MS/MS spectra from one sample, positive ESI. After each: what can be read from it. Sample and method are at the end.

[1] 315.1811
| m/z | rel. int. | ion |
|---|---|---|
| 83.0856 | 58 | C6H11+ |
| 97.0651 | 72 | C6H9O+ |
| 107.0859 | 54 | C8H11+ |
| 109.0651 | 53 | C7H9O+ |
| 109.1015 | 59 | C8H13+ |
| 111.0443 | 65 | C6H7O2+ |
| 125.0962 | 100 | C8H13O+ |
| 127.0755 | 66 | C7H11O2+ |
| 251.1642 | 54 | C15H23O3+ |
| 269.1746 | 55 | C15H25O4+ |
Ion formula C16H27O6+; adduct and structure open. Eluted at 4.5 min.

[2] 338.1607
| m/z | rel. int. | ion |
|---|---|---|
| 74.0965 | 17 | C4H12N+ |
| 97.0652 | 31 | C6H9O+ |
| 160.0755 | 16 | C10H10NO+ |
| 244.1328 | 16 | C15H18NO2+ |
| 256.1334 | 100 | C16H18NO2+ |
| 274.1442 | 34 | C16H20NO3+ |
| 292.1548 | 20 | C16H22NO4+ |
| 302.1391 | 50 | C17H20NO4+ |
| 320.1508 | 17 | C17H22NO5+ |
| 338.1610 | 95 | precursor |
C17H24NO6+; most likely C17H23NO6 as [M+H]+. No structure assigned. Eluted at 4.6 min.

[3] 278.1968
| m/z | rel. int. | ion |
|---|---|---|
| 83.0857 | 7 | C6H11+ |
| 95.0859 | 7 | C7H11+ |
| 97.0651 | 8 | C6H9O+ |
| 99.0807 | 100 | C6H11O+ |
| 101.0601 | 39 | C5H9O2+ |
| 111.0807 | 11 | C7H11O+ |
| 115.0753 | 7 | C6H11O2+ |
| 125.0960 | 8 | C8H13O+ |
| 139.1115 | 8 | C9H15O+ |
| 243.1227 | 17 |  |
C13H28NO5+; most likely C13H24O5 as [M+NH4]+. No structure assigned. Eluted at 4.8 min.

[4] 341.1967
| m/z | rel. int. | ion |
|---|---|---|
| 95.0858 | 63 | C7H11+ |
| 97.0651 | 88 | C6H9O+ |
| 107.0858 | 50 | C8H11+ |
| 109.0650 | 50 | C7H9O+ |
| 109.1014 | 50 | C8H13+ |
| 123.0805 | 100 |  |
| 137.0961 | 42 | C9H13O+ |
| 169.0859 | 43 | C9H13O3+ |
| 179.1064 | 53 | C11H15O2+ |
| 323.1849 | 44 | C18H27O5+ |
Ion formula probably C18H29O6+. Eluted at 4.9 min.

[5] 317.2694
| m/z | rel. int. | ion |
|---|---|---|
| 71.0492 | 34 | C4H7O+ |
| 81.0700 | 71 | C6H9+ |
| 95.0858 | 98 | C7H11+ |
| 109.1014 | 87 | C8H13+ |
| 121.1013 | 41 | C9H13+ |
| 123.1169 | 70 | C9H15+ |
| 137.1324 | 51 | C10H17+ |
| 245.2265 | 38 | C18H29+ |
| 263.2371 | 60 | C18H31O+ |
| 281.2476 | 100 | C18H33O2+ |
C18H37O4+; most likely C18H36O4 as [M+H]+. No structure assigned. Eluted at 5.3 min.

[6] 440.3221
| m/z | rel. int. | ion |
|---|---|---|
| 57.0337 | 11 | C3H5O+ |
| 59.0493 | 100 | C3H7O+ |
| 74.0965 | 17 |  |
| 97.0651 | 11 | C6H9O+ |
| 115.0756 | 63 | C6H11O2+ |
| 117.0912 | 38 | C6H13O2+ |
| 123.0806 | 4 |  |
| 130.1590 | 38 |  |
| 175.1327 | 12 | C9H19O3+ |
| 231.1591 | 5 | C12H23O4+ |
Ion formula C21H46NO8+; adduct and structure open. Class: Organooxygen compounds. Eluted at 5.4 min.

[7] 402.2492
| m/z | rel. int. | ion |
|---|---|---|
| 74.0965 | 100 |  |
| 95.0858 | 16 | C7H11+ |
| 97.0651 | 38 | C6H9O+ |
| 99.0443 | 28 | C5H7O2+ |
| 109.0651 | 17 | C7H9O+ |
| 111.0808 | 17 | C7H11O+ |
| 113.0600 | 17 | C6H9O2+ |
| 119.0493 | 16 | C8H7O+ |
| 123.0805 | 32 |  |
| 130.1590 | 38 |  |
Ion formula C20H36NO7+; adduct and structure open. Eluted at 5.6 min.

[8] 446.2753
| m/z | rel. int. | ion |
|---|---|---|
| 74.0965 | 100 |  |
| 97.0651 | 43 | C6H9O+ |
| 99.0444 | 23 | C5H7O2+ |
| 101.0601 | 15 | C5H9O2+ |
| 109.0651 | 19 | C7H9O+ |
| 111.0807 | 16 | C7H11O+ |
| 113.0599 | 30 | C6H9O2+ |
| 123.0806 | 25 |  |
| 130.1591 | 53 |  |
| 169.0860 | 16 | C9H13O3+ |
Ion formula C22H40NO8+; adduct and structure open. Eluted at 5.7 min.

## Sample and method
Study organism: Cyanobacteria
Mass spectrometer: Q Exactive
Study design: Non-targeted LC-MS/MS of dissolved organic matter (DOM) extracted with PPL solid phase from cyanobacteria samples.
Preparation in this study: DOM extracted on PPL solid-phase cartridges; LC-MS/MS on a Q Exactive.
Extract: PPL solid phase extraction
Material: dissolved organic matter PPL extract
Data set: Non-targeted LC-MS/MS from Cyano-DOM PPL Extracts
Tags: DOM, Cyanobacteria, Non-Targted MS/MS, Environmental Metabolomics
